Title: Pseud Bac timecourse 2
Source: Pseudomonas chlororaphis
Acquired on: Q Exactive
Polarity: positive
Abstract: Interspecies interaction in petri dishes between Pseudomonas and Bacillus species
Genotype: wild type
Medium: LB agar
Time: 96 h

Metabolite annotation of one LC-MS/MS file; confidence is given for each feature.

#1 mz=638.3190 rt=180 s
strong (>30%): 120.0809 [C8H10N+] 199.1077 [C9H15N2O3+] 217.1339 [C13H17N2O+] 227.1027 [C10H15N2O4+] 245.1287 [C14H17N2O2+] 374.1710 [C19H24N3O5+] 638.3216 [C33H44N5O8+ (precursor)]
medium (5-30%): 102.0550 [C4H8NO2+] 166.0865 [C9H12NO2+] 183.1129 [C9H15N2O2+] 201.1234 [C9H17N2O3+] 229.1180 [C10H17N2O4+] 265.1547 [C14H21N2O3+] 326.1714 [C15H24N3O5+] 356.1616 [C19H22N3O4+] 445.2449 [C23H33N4O5+] 473.2397 [C24H33N4O6+] 491.2497 [C24H35N4O7+]
Best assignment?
Likely formula C33H43N5O8 ([M+H]+, ion C33H44N5O8+).

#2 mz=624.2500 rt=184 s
strong (>30%): 624.2465 [C29H39N5NaO7S+ (precursor)]
medium (5-30%): 229.1544 [C11H21N2O3+] 380.1244 481.1880 [C23H30N4NaO4S+] 527.1959
weak (<5%): 138.0527 [C5H9NNaO2+] 169.1334 [C9H17N2O+] 285.1208 322.1044 428.4136 482.3633
Best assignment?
Likely formula C29H39N5O7S ([M+Na]+, ion C29H39N5NaO7S+).
Ranked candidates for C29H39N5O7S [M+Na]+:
- CSCCC(NC(=O)C1CCC(=O)N1)C(=O)N1CCCC1C(=O)NC(Cc1ccccc1)C(=O)N1CCCC1C(=O)O (in silico): 0.18
- not listed: 0.82

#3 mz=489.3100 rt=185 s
strong (>30%): 86.0966 [C5H12N+] 120.0808 [C8H10N+] 183.1494 [C10H19N2O+] 211.1443 [C11H19N2O2+] 217.1343 [C13H17N2O+] 245.1288 [C14H17N2O2+] 489.3131 [C26H41N4O5+ (precursor)]
medium (5-30%): 245.1859 [C12H25N2O3+] 263.1395 [C14H19N2O3+] 279.1705 [C15H23N2O3+] 324.2283 [C17H30N3O3+] 342.2405 358.2143 360.1924 [C19H26N3O4+] 376.2227 [C20H30N3O4+]
What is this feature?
Likely formula C26H40N4O5 ([M+H]+, ion C26H41N4O5+). Class: Polypeptides.

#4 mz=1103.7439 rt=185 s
strong (>30%): 211.1442 [C11H19N2O2+] 229.1548 [C11H21N2O3+] 552.3759
medium (5-30%): 86.0966 [C5H12N+] 183.1493 [C10H19N2O+] 324.2281 [C17H30N3O3+] 342.2395
Identity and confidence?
The ion is C56H99N10O12+.

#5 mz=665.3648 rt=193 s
strong (>30%): 439.1947 552.2789 [C27H39N5NaO6+] 665.3646 [C33H50N6NaO7+ (precursor)]
medium (5-30%): 296.1390 [C17H18N3O2+] 342.1435 506.2748
weak (<5%): 86.0969 [C5H12N+] 165.8699 217.1351 306.1182 [C11H17N5NaO4+] 315.0733 395.3732 455.2299 483.8336 515.2795 556.8196 627.0876
What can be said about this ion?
Likely formula C33H50N6O7 ([M+Na]+, ion C33H50N6NaO7+). Class: Polypeptides.

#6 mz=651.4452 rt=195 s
strong (>30%): 86.0966 [C5H12N+] 183.1494 [C10H19N2O+] 211.1443 [C11H19N2O2+] 328.2230 [C16H30N3O4+] 651.4454 [C33H59N6O7+ (precursor)]
medium (5-30%): 229.1553 [C11H21N2O3+] 231.1705 [C11H23N2O3+] 324.2281 [C17H30N3O3+]
Annotation?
The ion is C33H59N6O7+.

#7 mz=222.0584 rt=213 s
strong (>30%): 190.0322 [C10H8NOS+]
medium (5-30%): 176.0166 [C9H6NOS+] 222.0548
Which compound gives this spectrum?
The ion is C11H12NO2S+.

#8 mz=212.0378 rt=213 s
strong (>30%): 194.0271 [C9H8NO2S+] 212.0377 [C9H10NO3S+ (precursor)]
medium (5-30%): 88.9527 120.0444 [C7H6NO+] 166.0322 [C8H8NOS+] 178.0322 195.0348 [C9H9NO2S+•]
What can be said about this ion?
Likely formula C9H9NO3S ([M+H]+, ion C9H10NO3S+).

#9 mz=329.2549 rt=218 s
strong (>30%): 158.0926 [C6H12N3O2+] 329.2546 [C16H33N4O3+ (precursor)]
medium (5-30%): 112.0867 [C5H10N3+] 115.0867 [C5H11N2O+] 116.0705 [C5H10NO2+] 175.1190 [C6H15N4O2+] 270.2058 [C15H28NO3+] 312.2276 [C16H30N3O3+]
weak (<5%): 113.0707 [C5H9N2O+] 130.0976 [C5H12N3O+] 157.1079 [C6H13N4O+] 172.1706 [C10H22NO+] 193.8147 269.2225 [C15H29N2O2+]
Annotation?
Likely formula C16H32N4O3 ([M+H]+, ion C16H33N4O3+). Class: Carboxylic acids and derivatives.

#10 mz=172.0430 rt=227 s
strong (>30%): 172.0427 [C7H10NO2S+ (precursor)]
medium (5-30%): 94.0651 [C6H8N+] 95.0729 144.0477 [C6H10NOS+]
weak (<5%): 98.0600 [C5H8NO+] 100.0214 [C4H6NS+] 101.0056 [C4H5OS+] 115.0211 [C5H7OS+] 126.0373 [C6H8NS+] 127.0450 148.9771
Annotation?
The ion is C7H10NO2S+.

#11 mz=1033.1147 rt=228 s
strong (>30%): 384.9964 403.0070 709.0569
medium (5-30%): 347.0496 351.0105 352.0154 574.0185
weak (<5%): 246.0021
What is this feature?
Not annotated.

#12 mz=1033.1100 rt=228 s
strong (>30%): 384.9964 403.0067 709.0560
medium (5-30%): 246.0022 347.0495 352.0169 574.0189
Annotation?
Unassigned.

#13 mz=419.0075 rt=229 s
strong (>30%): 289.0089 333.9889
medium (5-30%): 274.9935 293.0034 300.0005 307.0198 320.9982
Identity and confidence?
No annotation.

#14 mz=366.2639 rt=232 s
strong (>30%): 118.0862 [C5H12NO2+] 249.1848 [C16H25O2+]
medium (5-30%): 101.0596 [C5H9O2+] 137.0601 [C8H9O2+] 165.0909 [C10H13O2+] 221.1534 [C14H21O2+]
Best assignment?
The ion is C21H36NO4+.

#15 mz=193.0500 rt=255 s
strong (>30%): 158.0840 [C10H10N2+•] 193.0527 [C10H10ClN2+ (precursor)]
medium (5-30%): 157.0762 [C10H9N2+] 166.0419 [C9H9ClN+]
weak (<5%): 130.0653 [C9H8N+] 164.0258 [C9H7ClN+]
What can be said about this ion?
Likely formula C10H9ClN2 ([M+H]+, ion C10H10ClN2+).

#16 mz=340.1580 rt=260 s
strong (>30%): 264.1594 [C15H22NO3+] 340.1578 [C17H26NO4S+ (precursor)]
medium (5-30%): 176.0708 [C10H10NO2+] 278.1750 [C16H24NO3+] 296.1311 [C15H22NO3S+] 322.1473 [C17H24NO3S+]
weak (<5%): 206.0634 [C11H12NOS+] 220.1694 [C14H22NO+] 224.1276 [C12H18NO3+] 246.1488 [C15H20NO2+] 260.1635 [C16H22NO2+] 266.1752 [C15H24NO3+] 280.0988 294.1524 [C16H24NO2S+]
What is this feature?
Tentative composition C17H26NO4S+.

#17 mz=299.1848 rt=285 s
strong (>30%): 85.1013 [C6H13+] 113.0961 [C7H13O+] 169.0859 [C9H13O3+] 211.1695 [C13H23O2+] 249.1486 [C15H21O3+] 281.1747 [C16H25O4+]
medium (5-30%): 81.0702 [C6H9+] 95.0855 [C7H11+] 123.0804 [C8H11O+] 151.0755 [C9H11O2+] 169.1220 [C10H17O2+] 175.1482 [C13H19+] 203.1432 [C14H19O+] 221.1536 [C14H21O2+] 231.1382 [C15H19O2+] 237.1846 [C15H25O2+] 239.1643 [C14H23O3+] 267.1580 [C15H23O4+]
What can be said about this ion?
The ion is C16H27O5+.

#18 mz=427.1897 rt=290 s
strong (>30%): 324.1629 [C17H26NO3S+] 409.1795 [C20H29N2O5S+]
medium (5-30%): 116.0164 [C4H6NOS+] 196.0972 [C10H14NO3+] 236.0746 [C12H14NO2S+] 254.0855 [C12H16NO3S+] 266.1751 [C15H24NO3+] 278.1777 281.1074 291.1831 306.1523 [C17H24NO2S+] 352.1573 [C18H26NO4S+] 381.1855 [C19H29N2O4S+]
Which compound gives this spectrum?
Likely formula C20H30N2O6S ([M+H]+, ion C20H31N2O6S+). Class: Carboxylic acids and derivatives.

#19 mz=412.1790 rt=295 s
strong (>30%): 102.0551 [C4H8NO2+] 112.0393 [C5H6NO2+] 130.0499 [C5H8NO3+] 211.0425 [C10H11O3S+] 283.0631 [C13H15O5S+] 338.1782 [C18H28NO3S+] 384.1842 [C19H30NO5S+]
medium (5-30%): 134.0269 [C4H8NO2S+] 153.0369 [C8H9OS+] 193.0317 [C10H9O2S+] 237.0577 [C12H13O3S+] 249.1496 [C15H21O3+] 263.1097 [C15H19O2S+] 281.1210 [C15H21O3S+] 295.1359 [C16H23O3S+] 307.1367 [C17H23O3S+] 353.1432 [C18H25O5S+]
weak (<5%): 179.0707 [C10H11O3+]
Annotation?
The ion is C20H30NO6S+.

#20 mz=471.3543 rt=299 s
strong (>30%): 86.0966 [C5H12N+] 189.1234 [C8H17N2O3+] 238.2165 [C15H28NO+] 266.2114 [C16H28NO2+] 284.2217 [C16H30NO3+] 327.2642 [C18H35N2O3+] 426.3326 [C23H44N3O4+]
medium (5-30%): 112.1121 [C7H14N+] 140.1434 [C9H18N+] 144.1019 [C7H14NO2+] 153.1276 [C10H17O+] 158.1178 [C8H16NO2+] 211.1806 [C12H23N2O+] 239.1752 [C13H23N2O2+] 256.2270 [C15H30NO2+] 257.1861 [C13H25N2O3+] 383.2910 [C21H39N2O4+] 454.3271 [C24H44N3O5+]
Best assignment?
The ion is C24H47N4O5+. Class: Peptidomimetics.

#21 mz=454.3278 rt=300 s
strong (>30%): 86.0965 140.1434 [C9H18N+] 153.1275 [C10H17O+] 189.1234 [C8H17N2O3+] 211.1807 [C12H23N2O+] 238.2166 [C15H28NO+] 256.2271 [C15H30NO2+] 257.1859 [C13H25N2O3+] 266.2117 [C16H28NO2+] 284.2216 [C16H30NO3+] 327.2642 426.3326 [C23H44N3O4+]
medium (5-30%): 112.1121 [C7H14N+] 144.1018 [C7H14NO2+] 158.1176 170.1541 [C10H20NO+] 239.1753 [C13H23N2O2+] 383.2915 [C21H39N2O4+]
Best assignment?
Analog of Xefoampeptide B (CCCCCCCC1CC(=O)NC(CC(C)C)C(=O)NC(CC(C)C)C(=O)NC(C(C)C)C(=O)O1); mass difference -42.0470, -C3H6. Ion C24H44N3O5+, neutral C24H43N3O5. The scaffold is a hypothesis. Co-elutes with 20, which gives this ion as a fragment: possibly formed in the source.

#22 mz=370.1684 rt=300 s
strong (>30%): 266.1745 [C15H24NO3+] 306.1516 [C17H24NO2S+] 310.1100 [C15H20NO4S+] 324.1626 [C17H26NO3S+] 352.1580 [C18H26NO4S+] 370.1687 [C18H28NO5S+ (precursor)]
medium (5-30%): 86.0060 [C3H4NS+] 86.9899 [C3H3OS+] 132.0113 [C4H6NO2S+] 196.0958 238.1805 [C14H24NO2+] 240.0325 [C10H10NO4S+] 258.1159 [C12H20NO3S+] 264.1057 [C14H18NO2S+] 278.1539
weak (<5%): 105.0006 [C3H5O2S+] 220.1694 [C14H22NO+]
Best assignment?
Likely formula C18H27NO5S ([M+H]+, ion C18H28NO5S+). Class: Carboxylic acids and derivatives.

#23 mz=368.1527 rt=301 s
strong (>30%): 254.0846 [C12H16NO3S+] 268.1003 [C13H18NO3S+] 350.1422 [C18H24NO4S+] 368.1531 [C18H26NO5S+ (precursor)]
medium (5-30%): 87.0264 [C4H7S+] 115.0214 [C5H7OS+] 143.0160 [C6H7O2S+] 250.1435 [C14H20NO3+] 264.1593 [C15H22NO3+] 280.1001 [C14H18NO3S+] 300.1258 [C14H22NO4S+] 312.1263 [C15H22NO4S+] 318.1167 [C17H20NO3S+] 324.1262 [C16H22NO4S+] 336.1266 [C17H22NO4S+]
weak (<5%): 264.1227 [C14H18NO4+] 290.1214 [C16H20NO2S+] 294.1176
What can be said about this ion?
Likely formula C18H25NO5S ([M+H]+, ion C18H26NO5S+).

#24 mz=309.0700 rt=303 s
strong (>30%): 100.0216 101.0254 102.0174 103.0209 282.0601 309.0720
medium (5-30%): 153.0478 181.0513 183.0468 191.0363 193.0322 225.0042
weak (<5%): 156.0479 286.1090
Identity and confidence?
Unknown.

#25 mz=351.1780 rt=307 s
strong (>30%): 351.1780 [C17H28NaO6+ (precursor)]
medium (5-30%): 207.0628 [C9H12NaO4+] 319.1517 [C16H24NaO5+]
weak (<5%): 101.9650 284.0726
Which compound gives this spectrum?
The ion is C17H28NaO6+.

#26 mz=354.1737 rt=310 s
strong (>30%): 354.1736 [C18H28NO4S+ (precursor)]
medium (5-30%): 103.0754 [C5H11O2+] 176.0707 [C10H10NO2+] 186.0585 [C8H12NO2S+] 278.1751 [C16H24NO3+] 280.1901 [C16H26NO3+] 292.1902 [C17H26NO3+] 296.1310 [C15H22NO3S+] 310.1483 [C16H24NO3S+] 322.1466 [C17H24NO3S+] 336.1614 [C18H26NO3S+]
weak (<5%): 109.1009 [C8H13+] 121.1649 206.0634 [C11H12NOS+] 246.1493 [C15H20NO2+] 260.1634 [C16H22NO2+] 280.0981
What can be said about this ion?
Likely formula C18H27NO4S ([M+H]+, ion C18H28NO4S+).

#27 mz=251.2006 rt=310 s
strong (>30%): 133.0648 [C9H9O+] 167.1068 [C10H15O2+] 251.2007 [C16H27O2+ (precursor)]
medium (5-30%): 85.1015 [C6H13+] 111.0441 [C6H7O2+] 153.0909 [C9H13O2+] 195.1383 [C12H19O2+]
weak (<5%): 123.0438 [C7H7O2+] 181.0857
What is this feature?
The ion is C16H27O2+.

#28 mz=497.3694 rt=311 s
strong (>30%): 86.0966 [C5H12N+] 189.1236 [C8H17N2O3+] 211.1805 [C12H23N2O+] 264.2324 [C17H30NO+] 282.2433 [C17H32NO2+] 292.2271 [C18H30NO2+] 310.2380 [C18H32NO3+] 409.3060 [C23H41N2O4+] 452.3483 [C25H46N3O4+] 480.3458
medium (5-30%): 81.0701 [C6H9+] 137.1326 [C10H17+] 140.1437 [C9H18N+] 196.1696 [C12H22NO+] 239.1749 [C13H23N2O2+] 257.1844 325.2739 [C20H37O3+] 353.2805 [C20H37N2O3+]
Identity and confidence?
The ion is C26H49N4O5+. Class: Peptidomimetics.

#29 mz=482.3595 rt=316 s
strong (>30%): 86.0966 [C5H12N+] 140.1438 [C9H18N+] 181.1589 [C12H21O+] 189.1234 [C8H17N2O3+] 211.1802 [C12H23N2O+] 257.1855 [C13H25N2O3+] 266.2476 [C17H32NO+] 294.2432 [C18H32NO2+] 312.2530 [C18H34NO3+] 355.2955 [C20H39N2O3+] 454.3650 [C25H48N3O4+]
medium (5-30%): 112.1122 [C7H14N+] 144.1025 [C7H14NO2+] 158.1177 [C8H16NO2+] 239.1760 [C13H23N2O2+] 284.2590 [C17H34NO2+] 383.2897 [C21H39N2O4+] 411.3222 [C23H43N2O4+]
Which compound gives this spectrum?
Likely formula C26H47N3O5 ([M+H]+, ion C26H48N3O5+). Class: Peptidomimetics.
